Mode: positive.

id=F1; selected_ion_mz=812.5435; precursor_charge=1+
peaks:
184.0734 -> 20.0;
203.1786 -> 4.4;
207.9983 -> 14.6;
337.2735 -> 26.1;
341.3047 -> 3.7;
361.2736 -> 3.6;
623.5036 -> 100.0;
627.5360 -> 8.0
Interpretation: phosphatidylglycerol (or its isomer BMP); PG 38:6; C44H75O10P; [M+NH4]+. Retention time: 16.0 min.
Peak formulas, by exact mass: m/z 627.5360 C41H71O4+; m/z 623.5036 C41H67O4+; m/z 337.2735 C21H37O3+; m/z 203.1786 C15H23+

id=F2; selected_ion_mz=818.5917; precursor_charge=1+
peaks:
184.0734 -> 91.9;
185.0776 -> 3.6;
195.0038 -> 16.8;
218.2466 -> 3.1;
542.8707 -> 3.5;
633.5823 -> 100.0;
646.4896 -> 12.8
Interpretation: Level 3: PS 38:1 | C44H84NO10P | [M+H]+. Only the total of carbons and double bonds is known. Retention time: 16.0 min.
Peak formulas, by exact mass: m/z 633.5823 C41H77O4+

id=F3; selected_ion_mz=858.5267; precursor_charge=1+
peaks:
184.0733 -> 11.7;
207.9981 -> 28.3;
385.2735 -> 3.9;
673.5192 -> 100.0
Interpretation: PS 42:9, C48H76NO10P, [M+H]+; phosphatidylserine by its class-specific fragments. Retention time: 16.0 min.
Peak formulas, by exact mass: m/z 673.5192 C45H69O4+

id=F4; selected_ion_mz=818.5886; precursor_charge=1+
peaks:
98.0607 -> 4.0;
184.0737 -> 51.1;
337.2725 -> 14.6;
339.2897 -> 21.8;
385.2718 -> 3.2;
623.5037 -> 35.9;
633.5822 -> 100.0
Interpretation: Lipid: PS 38:1 (C44H84NO10P, [M+H]+). Retention time: 16.2 min.
Peak formulas, by exact mass: m/z 633.5822 C41H77O4+; m/z 623.5037 C41H67O4+; m/z 339.2897 C21H39O3+; m/z 337.2725 C21H37O3+; m/z 98.0607 C5H8NO+

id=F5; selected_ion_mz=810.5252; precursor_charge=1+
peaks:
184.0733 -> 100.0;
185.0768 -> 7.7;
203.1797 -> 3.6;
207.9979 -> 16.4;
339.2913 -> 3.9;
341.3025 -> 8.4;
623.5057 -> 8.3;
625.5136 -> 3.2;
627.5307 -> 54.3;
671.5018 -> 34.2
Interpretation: Lipid PS 38:5 (C44H76NO10P, [M+H]+); chains and positions are not fixed. Confidence 0.92. Retention time: 16.5 min.
Peak formulas, by exact mass: m/z 671.5018 C38H72O7P+

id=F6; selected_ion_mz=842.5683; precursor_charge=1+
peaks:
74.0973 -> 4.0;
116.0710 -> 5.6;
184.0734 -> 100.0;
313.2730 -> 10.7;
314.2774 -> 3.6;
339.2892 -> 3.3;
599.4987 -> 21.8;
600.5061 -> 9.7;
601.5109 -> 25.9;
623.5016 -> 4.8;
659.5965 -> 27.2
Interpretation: Level 4: C49H81NO8P+. Retention time: 16.5 min.
Peak formulas, by exact mass: m/z 313.2730 C19H37O3+; m/z 116.0710 C5H10NO2+

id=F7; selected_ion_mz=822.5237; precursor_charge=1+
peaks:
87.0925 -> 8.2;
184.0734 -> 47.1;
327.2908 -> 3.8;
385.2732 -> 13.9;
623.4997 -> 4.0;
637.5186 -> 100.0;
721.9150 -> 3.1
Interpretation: Lipid: PS 39:6 (C45H76NO10P, [M+H]+). Retention time: 16.6 min.
Peak formulas, by exact mass: m/z 637.5186 C42H69O4+; m/z 385.2732 C25H37O3+

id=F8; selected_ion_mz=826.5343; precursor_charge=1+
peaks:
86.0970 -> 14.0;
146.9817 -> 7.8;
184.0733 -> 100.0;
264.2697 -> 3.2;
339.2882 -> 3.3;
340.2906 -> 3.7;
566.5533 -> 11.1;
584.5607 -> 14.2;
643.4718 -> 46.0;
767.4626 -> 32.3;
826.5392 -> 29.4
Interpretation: Composition C46H78NNaO8P+; not identified further. This ion alone may not settle the call. Confidence 0.93. Retention time: 16.7 min.
Peak formulas, by exact mass: m/z 826.5392 C46H78NNaO8P+ (precursor); m/z 767.4626 C43H69NaO8P+; m/z 643.4718 C43H63O4+; m/z 584.5607 C36H74NO4+; m/z 146.9817 C2H5NaO4P+; m/z 86.0970 C5H12N+

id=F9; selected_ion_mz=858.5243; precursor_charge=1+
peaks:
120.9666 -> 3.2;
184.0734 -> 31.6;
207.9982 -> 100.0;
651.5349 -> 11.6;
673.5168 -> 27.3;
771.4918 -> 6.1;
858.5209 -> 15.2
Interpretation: Likely formula C46H78NO10P ([M+Na]+, ion C46H78NNaO10P+). Confidence 0.94. Retention time: 17.1 min.
Peak formulas, by exact mass: m/z 858.5209 C46H78NNaO10P+ (precursor); m/z 771.4918 C43H73NaO8P+; m/z 651.5349 C43H71O4+; m/z 207.9982 C3H8NNaO6P+

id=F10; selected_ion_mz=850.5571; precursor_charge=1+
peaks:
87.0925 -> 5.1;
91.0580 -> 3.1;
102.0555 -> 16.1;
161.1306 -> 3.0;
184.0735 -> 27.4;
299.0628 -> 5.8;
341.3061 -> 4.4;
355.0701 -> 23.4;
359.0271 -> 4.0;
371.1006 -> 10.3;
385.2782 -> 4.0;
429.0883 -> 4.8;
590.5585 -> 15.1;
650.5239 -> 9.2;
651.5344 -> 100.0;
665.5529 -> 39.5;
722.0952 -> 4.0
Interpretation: phosphatidylserine; PS 41:6; C47H80NO10P; [M+H]+. Retention time: 17.5 min.
Peak formulas, by exact mass: m/z 651.5344 C43H71O4+; m/z 371.1006 C19H17NO7+•; m/z 102.0555 C4H8NO2+

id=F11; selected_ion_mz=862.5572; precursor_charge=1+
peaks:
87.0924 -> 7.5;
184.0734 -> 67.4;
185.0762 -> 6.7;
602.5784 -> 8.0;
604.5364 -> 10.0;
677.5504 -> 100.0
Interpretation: Lipid: PS 42:7 (C48H80NO10P, [M+H]+). Sum composition; the individual chains are not resolved. Retention time: 17.5 min.
Peak formulas, by exact mass: m/z 677.5504 C45H73O4+

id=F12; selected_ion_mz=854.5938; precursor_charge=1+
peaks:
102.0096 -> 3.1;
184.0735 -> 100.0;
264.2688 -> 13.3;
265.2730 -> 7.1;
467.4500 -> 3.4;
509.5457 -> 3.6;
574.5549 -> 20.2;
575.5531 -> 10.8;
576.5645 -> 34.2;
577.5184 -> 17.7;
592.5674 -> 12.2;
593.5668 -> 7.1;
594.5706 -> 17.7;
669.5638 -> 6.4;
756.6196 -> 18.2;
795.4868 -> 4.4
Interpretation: Unassigned. Retention time: 17.6 min.

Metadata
Organism or sample type: Mus musculus
Acquired on: Q Exactive
Run details: genotype: wild type; material: whole brain; extract: chloroform lipid extract, 3x diluted
Dataset: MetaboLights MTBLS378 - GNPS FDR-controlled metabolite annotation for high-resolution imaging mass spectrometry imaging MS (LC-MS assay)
